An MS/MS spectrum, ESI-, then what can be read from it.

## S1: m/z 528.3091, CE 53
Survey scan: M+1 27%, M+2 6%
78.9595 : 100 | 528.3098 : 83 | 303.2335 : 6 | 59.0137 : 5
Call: Likely formula C27H48NO7P ([M-H]-, ion C27H47NO7P-). Retention 9.1 min.

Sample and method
Species: Rattus norvegicus
Mass spectrometer: Thermo Q Exactive Orbitrap
Study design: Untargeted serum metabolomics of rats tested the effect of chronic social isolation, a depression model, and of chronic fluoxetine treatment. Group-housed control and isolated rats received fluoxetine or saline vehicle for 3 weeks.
Material: serum
Health: control (group housed)
Time: 3 weeks treatment
Treatment: vehicle (saline)
Sample: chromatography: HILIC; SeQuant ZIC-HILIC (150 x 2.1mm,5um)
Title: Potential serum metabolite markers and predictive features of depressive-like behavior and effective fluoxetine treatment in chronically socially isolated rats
